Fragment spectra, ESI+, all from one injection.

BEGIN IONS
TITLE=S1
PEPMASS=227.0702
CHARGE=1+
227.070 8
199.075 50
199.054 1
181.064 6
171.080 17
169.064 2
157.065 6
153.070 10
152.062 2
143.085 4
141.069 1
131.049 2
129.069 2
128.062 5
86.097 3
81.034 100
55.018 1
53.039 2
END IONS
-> The ion is C14H11O3+. (p = 1.00). Observed at 2.7 min.
Annotated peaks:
81.034: C5H5O+
143.085: C11H11+
153.070: C12H9+
157.065: C11H9O+
171.080: C12H11O+
199.075: C13H11O2+
227.070: precursor

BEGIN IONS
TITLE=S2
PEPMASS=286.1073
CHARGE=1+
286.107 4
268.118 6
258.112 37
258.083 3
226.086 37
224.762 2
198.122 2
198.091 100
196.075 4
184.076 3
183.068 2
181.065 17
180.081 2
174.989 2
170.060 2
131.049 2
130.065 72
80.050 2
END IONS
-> The ion is C16H16NO4+. (p = 1.00). Observed at 2.7 min.
Annotated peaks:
130.065: C9H8N+
181.065: C13H9O+
196.075: C13H10NO+
198.091: C13H12NO+
226.086: C14H12NO2+
258.112: C15H16NO3+
286.107: precursor

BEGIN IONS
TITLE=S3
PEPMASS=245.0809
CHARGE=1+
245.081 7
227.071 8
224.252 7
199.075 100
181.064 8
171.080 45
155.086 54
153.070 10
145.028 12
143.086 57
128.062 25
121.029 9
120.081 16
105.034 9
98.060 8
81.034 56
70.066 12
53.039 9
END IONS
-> Formula C14H12O4 ([M+H]+), rings plus double bonds: 9. No structure assigned. Observed at 3.0 min.
Annotated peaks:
53.039: C4H5+
81.034: C5H5O+
105.034: C7H5O+
121.029: C7H5O2+
128.062: C10H8+•
143.086: C11H11+
145.028: C9H5O2+
153.070: C12H9+
155.086: C12H11+
171.080: C12H11O+
181.064: C13H9O+
199.075: C13H11O2+
227.071: C14H11O3+
245.081: precursor

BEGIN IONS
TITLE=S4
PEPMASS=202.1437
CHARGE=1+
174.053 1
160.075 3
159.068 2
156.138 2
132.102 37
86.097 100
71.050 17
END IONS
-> Ion C10H20NO3+, likely [M+H]+ of C10H19NO3; structure open. Likely class: Carboxylic acids and derivatives. (p = 1.00). Observed at 2.8 min.
Annotated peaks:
71.050: C4H7O+
86.097: C5H12N+
132.102: C6H14NO2+

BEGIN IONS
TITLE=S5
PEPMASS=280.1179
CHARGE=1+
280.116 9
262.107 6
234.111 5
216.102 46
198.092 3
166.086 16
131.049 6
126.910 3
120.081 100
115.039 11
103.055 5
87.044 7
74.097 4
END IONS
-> Ion C14H18NO5+, likely [M+H]+ of C14H17NO5; structure open. Likely class: Carboxylic acids and derivatives. (p = 0.98). Observed at 2.7 min.
Annotated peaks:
87.044: C4H7O2+
103.055: C8H7+
115.039: C5H7O3+
120.081: C8H10N+
131.049: C9H7O+
166.086: C9H12NO2+
216.102: C13H14NO2+
280.116: precursor
Candidates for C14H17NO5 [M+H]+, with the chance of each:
5-[[(1S)-1-carboxy-2-phenylethyl]amino]-5-oxopentanoic acid, O=C(O)CCCC(=O)NC(Cc1ccccc1)C(=O)O: 14%
CC(CC(=O)NC(Cc1ccccc1)C(=O)O)C(=O)O (in silico): 4%
CC(CC(=O)O)C(=O)NC(Cc1ccccc1)C(=O)O (in silico): 4%
other: 78%

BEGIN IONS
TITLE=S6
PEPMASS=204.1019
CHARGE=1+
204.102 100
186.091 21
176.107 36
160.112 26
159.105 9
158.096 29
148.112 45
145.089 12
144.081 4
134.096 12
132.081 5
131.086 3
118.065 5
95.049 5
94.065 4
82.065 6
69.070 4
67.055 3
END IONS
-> The ion is C12H14NO2+. (p = 1.00). Observed at 3.1 min.
Annotated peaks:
67.055: C5H7+
69.070: C5H9+
82.065: C5H8N+
94.065: C6H8N+
95.049: C6H7O+
118.065: C8H8N+
131.086: C10H11+
132.081: C9H10N+
134.096: C9H12N+
144.081: C10H10N+
145.089: C10H11N+•
148.112: C10H14N+
158.096: C11H12N+
159.105: C11H13N+•
160.112: C11H14N+
176.107: C11H14NO+
186.091: C12H12NO+
204.102: precursor

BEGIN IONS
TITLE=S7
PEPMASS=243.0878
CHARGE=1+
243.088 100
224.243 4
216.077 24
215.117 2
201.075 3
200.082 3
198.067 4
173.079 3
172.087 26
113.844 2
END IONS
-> Best structure, with high confidence: lumichrome, Cc1cc2nc3[nH]c(=O)[nH]c(=O)c3nc2cc1C (C12H10N4O2, [M+H]+). Likely class: Pteridines and derivatives. (p = 0.92). Observed at 2.7 min.
Annotated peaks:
172.087: C10H10N3+
198.067: C11H8N3O+
200.082: C11H10N3O+
216.077: C11H10N3O2+
243.088: precursor
Candidates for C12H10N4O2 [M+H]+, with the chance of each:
lumichrome, Cc1cc2nc3[nH]c(=O)[nH]c(=O)c3nc2cc1C: 92%
other: 8%

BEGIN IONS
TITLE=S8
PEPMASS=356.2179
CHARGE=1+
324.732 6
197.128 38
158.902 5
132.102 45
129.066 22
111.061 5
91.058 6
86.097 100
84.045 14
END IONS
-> The ion is C17H30N3O5+. (p = 1.00). Observed at 2.7 min.
Annotated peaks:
84.045: C4H6NO+
86.097: C5H12N+
129.066: C5H9N2O2+
132.102: C6H14NO2+
197.128: C10H17N2O2+

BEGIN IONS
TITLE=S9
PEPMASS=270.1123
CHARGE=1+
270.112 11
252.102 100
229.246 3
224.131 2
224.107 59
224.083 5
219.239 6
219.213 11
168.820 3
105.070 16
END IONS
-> Ion C16H16NO3+, likely [M+H]+ of C16H15NO3; structure open. (p = 0.97). Observed at 2.8 min.
Annotated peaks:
105.070: C8H9+
224.107: C15H14NO+
252.102: C16H14NO2+
270.112: precursor

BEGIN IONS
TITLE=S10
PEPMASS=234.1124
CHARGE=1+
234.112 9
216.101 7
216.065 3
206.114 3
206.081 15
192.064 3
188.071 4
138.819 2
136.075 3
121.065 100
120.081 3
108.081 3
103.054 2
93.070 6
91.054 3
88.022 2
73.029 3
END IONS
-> The ion is C13H16NO3+. (p = 1.00). Observed at 2.7 min.
Annotated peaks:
93.070: C7H9+
121.065: C8H9O+
188.071: C11H10NO2+
206.081: C11H12NO3+
234.112: precursor

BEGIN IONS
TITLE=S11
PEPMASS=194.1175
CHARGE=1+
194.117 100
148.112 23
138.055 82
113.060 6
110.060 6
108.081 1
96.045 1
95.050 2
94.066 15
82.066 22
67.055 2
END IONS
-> The ion is C11H16NO2+. May be an in-source fragment. (p = 1.00). Observed at 3.1 min.
Annotated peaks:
82.066: C5H8N+
94.066: C6H8N+
110.060: C6H8NO+
113.060: C6H9O2+
138.055: C7H8NO2+
148.112: C10H14N+
194.117: precursor

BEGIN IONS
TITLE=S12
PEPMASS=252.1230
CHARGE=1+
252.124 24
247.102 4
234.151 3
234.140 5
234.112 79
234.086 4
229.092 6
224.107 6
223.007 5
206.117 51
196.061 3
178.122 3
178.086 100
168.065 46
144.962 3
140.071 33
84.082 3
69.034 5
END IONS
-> The ion is C13H18NO4+. (p = 1.00). Observed at 2.8 min.
Annotated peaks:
69.034: C4H5O+
140.071: C7H10NO2+
168.065: C8H10NO3+
178.086: C10H12NO2+
206.117: C12H16NO2+
234.112: C13H16NO3+
252.124: precursor

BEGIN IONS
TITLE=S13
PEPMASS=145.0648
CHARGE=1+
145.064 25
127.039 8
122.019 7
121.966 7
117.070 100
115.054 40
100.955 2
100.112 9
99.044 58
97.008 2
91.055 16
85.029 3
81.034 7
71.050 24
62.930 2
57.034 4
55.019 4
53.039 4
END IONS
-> The ion is C10H9O+. (p = 1.00). Observed at 2.9 min.
Annotated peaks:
53.039: C4H5+
81.034: C5H5O+
91.055: C7H7+
115.054: C9H7+
117.070: C9H9+
145.064: precursor

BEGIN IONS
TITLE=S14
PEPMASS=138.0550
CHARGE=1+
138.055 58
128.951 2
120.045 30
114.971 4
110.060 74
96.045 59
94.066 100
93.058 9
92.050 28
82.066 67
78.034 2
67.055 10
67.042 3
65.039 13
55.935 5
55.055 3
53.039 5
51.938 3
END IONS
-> The ion is C7H8NO2+. Likely class: Pyridines and derivatives. (p = 1.00). Observed at 3.1 min.
Annotated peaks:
53.039: C4H5+
65.039: C5H5+
67.055: C5H7+
82.066: C5H8N+
92.050: C6H6N+
94.066: C6H8N+
96.045: C5H6NO+
110.060: C6H8NO+
120.045: C7H6NO+
138.055: precursor

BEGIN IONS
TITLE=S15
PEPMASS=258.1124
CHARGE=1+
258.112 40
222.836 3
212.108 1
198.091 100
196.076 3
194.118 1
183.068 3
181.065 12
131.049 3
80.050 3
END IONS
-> The ion is C15H16NO3+. (p = 0.99). Observed at 2.7 min.
Annotated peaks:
181.065: C13H9O+
198.091: C13H12NO+
258.112: precursor

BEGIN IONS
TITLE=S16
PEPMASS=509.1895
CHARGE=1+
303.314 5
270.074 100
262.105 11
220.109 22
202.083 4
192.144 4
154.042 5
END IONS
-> Unknown. Observed at 3.1 min.

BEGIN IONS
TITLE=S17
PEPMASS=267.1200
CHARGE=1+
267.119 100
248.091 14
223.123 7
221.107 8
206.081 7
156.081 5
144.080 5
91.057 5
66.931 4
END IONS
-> Unknown. Observed at 3.1 min.

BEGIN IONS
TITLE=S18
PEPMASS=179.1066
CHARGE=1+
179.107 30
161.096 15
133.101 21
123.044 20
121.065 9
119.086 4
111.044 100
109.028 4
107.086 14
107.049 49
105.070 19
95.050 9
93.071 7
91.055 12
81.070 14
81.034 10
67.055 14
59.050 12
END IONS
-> The ion is C11H15O2+. (p = 1.00). Observed at 2.9 min.
Annotated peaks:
59.050: C3H7O+
67.055: C5H7+
81.034: C5H5O+
81.070: C6H9+
91.055: C7H7+
93.071: C7H9+
95.050: C6H7O+
105.070: C8H9+
107.049: C7H7O+
107.086: C8H11+
109.028: C6H5O2+
111.044: C6H7O2+
119.086: C9H11+
121.065: C8H9O+
123.044: C7H7O2+
133.101: C10H13+
161.096: C11H13O+
179.107: precursor

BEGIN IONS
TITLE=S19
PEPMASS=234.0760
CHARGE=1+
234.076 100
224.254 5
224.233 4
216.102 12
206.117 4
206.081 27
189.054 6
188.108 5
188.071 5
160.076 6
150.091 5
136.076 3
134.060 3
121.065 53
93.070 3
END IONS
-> The ion is C12H12NO4+. (p = 0.99). Observed at 2.6 min.
Annotated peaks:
93.070: C7H9+
121.065: C8H9O+
134.060: C8H8NO+
136.076: C8H10NO+
150.091: C9H12NO+
160.076: C10H10NO+
188.071: C11H10NO2+
189.054: C11H9O3+
206.081: C11H12NO3+
234.076: precursor

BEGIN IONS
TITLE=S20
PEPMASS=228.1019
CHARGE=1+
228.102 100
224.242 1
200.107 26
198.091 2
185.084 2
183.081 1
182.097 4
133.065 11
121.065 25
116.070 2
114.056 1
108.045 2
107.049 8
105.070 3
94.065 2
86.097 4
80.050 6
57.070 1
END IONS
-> The ion is C14H14NO2+. (p = 0.99). Observed at 2.8 min.
Annotated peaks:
57.070: C4H9+
80.050: C5H6N+
94.065: C6H8N+
105.070: C8H9+
107.049: C7H7O+
108.045: C6H6NO+
114.056: C5H8NO2+
121.065: C8H9O+
133.065: C9H9O+
182.097: C13H12N+
183.081: C13H11O+
200.107: C13H14NO+
228.102: precursor

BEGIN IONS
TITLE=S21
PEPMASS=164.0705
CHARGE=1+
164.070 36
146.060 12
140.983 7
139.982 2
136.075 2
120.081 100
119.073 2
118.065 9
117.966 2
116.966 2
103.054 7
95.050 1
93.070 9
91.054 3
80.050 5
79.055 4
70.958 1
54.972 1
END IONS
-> Ion C9H10NO2+, likely [M+H]+ of C9H9NO2; structure open. (p = 0.77). Observed at 3.1 min.
Annotated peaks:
79.055: C6H7+
80.050: C5H6N+
93.070: C7H9+
103.054: C8H7+
118.065: C8H8N+
120.081: C8H10N+
146.060: C9H8NO+
164.070: precursor

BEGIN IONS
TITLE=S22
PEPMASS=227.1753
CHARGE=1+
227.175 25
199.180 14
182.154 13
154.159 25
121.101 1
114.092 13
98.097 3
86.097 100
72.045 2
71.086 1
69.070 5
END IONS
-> The ion is C12H23N2O2+. Likely class: Carboxylic acids and derivatives. (p = 1.00). Observed at 2.9 min.
Annotated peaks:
69.070: C5H9+
86.097: C5H12N+
114.092: C6H12NO+
154.159: C10H20N+
182.154: C11H20NO+
199.180: C11H23N2O+
227.175: precursor

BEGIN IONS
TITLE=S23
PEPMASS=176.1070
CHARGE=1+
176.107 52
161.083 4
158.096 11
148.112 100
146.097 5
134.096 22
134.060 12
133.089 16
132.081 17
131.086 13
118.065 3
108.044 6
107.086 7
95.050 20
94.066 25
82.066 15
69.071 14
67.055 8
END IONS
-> The ion is C11H14NO+. (p = 0.99). Observed at 3.1 min.
Annotated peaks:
67.055: C5H7+
69.071: C5H9+
82.066: C5H8N+
94.066: C6H8N+
95.050: C6H7O+
107.086: C8H11+
108.044: C6H6NO+
131.086: C10H11+
132.081: C9H10N+
134.060: C8H8NO+
134.096: C9H12N+
146.097: C10H12N+
148.112: C10H14N+
158.096: C11H12N+
176.107: precursor

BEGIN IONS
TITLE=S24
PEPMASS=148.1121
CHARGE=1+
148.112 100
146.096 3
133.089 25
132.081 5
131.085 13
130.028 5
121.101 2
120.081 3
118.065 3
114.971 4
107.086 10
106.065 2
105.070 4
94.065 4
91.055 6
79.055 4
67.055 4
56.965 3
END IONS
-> The ion is C10H14N+. (p = 1.00). Observed at 3.1 min.
Annotated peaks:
67.055: C5H7+
79.055: C6H7+
91.055: C7H7+
94.065: C6H8N+
105.070: C8H9+
106.065: C7H8N+
107.086: C8H11+
118.065: C8H8N+
120.081: C8H10N+
121.101: C9H13+
131.085: C10H11+
132.081: C9H10N+
148.112: precursor

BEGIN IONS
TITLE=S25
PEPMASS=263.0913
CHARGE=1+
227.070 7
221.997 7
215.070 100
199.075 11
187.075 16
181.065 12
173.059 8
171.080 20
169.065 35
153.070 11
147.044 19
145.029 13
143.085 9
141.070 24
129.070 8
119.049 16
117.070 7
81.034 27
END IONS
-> Ion C14H15O5+, likely [M+H]+ of C14H14O5; structure open. (p = 0.91). Observed at 2.8 min.
Annotated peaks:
81.034: C5H5O+
117.070: C9H9+
119.049: C8H7O+
129.070: C10H9+
141.070: C11H9+
143.085: C11H11+
145.029: C9H5O2+
147.044: C9H7O2+
153.070: C12H9+
169.065: C12H9O+
171.080: C12H11O+
181.065: C13H9O+
199.075: C13H11O2+
215.070: C13H11O3+

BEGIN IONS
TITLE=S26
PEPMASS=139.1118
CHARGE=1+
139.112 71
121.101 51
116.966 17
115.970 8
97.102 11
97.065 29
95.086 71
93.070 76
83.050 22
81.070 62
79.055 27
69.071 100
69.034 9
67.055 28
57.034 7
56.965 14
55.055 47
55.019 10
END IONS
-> The ion is C9H15O+. (p = 1.00). Observed at 2.7 min.
Annotated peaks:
55.019: C3H3O+
55.055: C4H7+
57.034: C3H5O+
67.055: C5H7+
69.034: C4H5O+
69.071: C5H9+
79.055: C6H7+
81.070: C6H9+
83.050: C5H7O+
93.070: C7H9+
95.086: C7H11+
97.065: C6H9O+
97.102: C7H13+
121.101: C9H13+
139.112: precursor

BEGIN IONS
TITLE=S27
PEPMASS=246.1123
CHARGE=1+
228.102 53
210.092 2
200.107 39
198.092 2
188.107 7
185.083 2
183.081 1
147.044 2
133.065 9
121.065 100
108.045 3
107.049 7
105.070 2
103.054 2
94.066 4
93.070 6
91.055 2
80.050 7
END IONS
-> The ion is C14H16NO3+. (p = 1.00). Observed at 2.9 min.
Annotated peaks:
80.050: C5H6N+
93.070: C7H9+
107.049: C7H7O+
121.065: C8H9O+
133.065: C9H9O+
188.107: C12H14NO+
200.107: C13H14NO+
228.102: C14H14NO2+

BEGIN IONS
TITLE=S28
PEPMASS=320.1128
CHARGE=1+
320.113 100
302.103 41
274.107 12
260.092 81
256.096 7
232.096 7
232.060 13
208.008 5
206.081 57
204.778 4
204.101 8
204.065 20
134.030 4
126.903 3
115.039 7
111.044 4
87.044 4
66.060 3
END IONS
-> Ion C16H18NO6+, likely [M+H]+ of C16H17NO6; structure open. (p = 0.99). Observed at 3.0 min.
Annotated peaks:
87.044: C4H7O2+
111.044: C6H7O2+
115.039: C5H7O3+
204.065: C11H10NO3+
206.081: C11H12NO3+
232.060: C12H10NO4+
260.092: C14H14NO4+
274.107: C15H16NO4+
302.103: C16H16NO5+
320.113: precursor

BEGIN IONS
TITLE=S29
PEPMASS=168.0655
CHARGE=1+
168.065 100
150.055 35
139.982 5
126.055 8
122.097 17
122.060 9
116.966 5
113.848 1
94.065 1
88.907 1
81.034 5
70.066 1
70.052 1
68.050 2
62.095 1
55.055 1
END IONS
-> Ion C8H10NO3+, likely [M+H]+ of C8H9NO3; structure open. (p = 0.98). Observed at 2.7 min.
Annotated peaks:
68.050: C4H6N+
81.034: C5H5O+
122.060: C7H8NO+
126.055: C6H8NO2+
150.055: C8H8NO2+
168.065: precursor

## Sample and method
Organisms in the study include: Botrytis cinerea, Bacillus subtilis
MS platform: Q Exactive HF
Study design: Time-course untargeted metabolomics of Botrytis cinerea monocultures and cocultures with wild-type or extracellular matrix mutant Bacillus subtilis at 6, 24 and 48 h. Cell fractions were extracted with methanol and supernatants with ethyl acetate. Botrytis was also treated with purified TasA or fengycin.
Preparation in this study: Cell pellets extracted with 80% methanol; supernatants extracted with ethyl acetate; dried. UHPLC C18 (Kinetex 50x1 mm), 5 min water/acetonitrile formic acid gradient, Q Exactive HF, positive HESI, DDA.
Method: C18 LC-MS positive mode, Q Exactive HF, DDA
Title: Botrytis-Bacillus - Interaction
Accession: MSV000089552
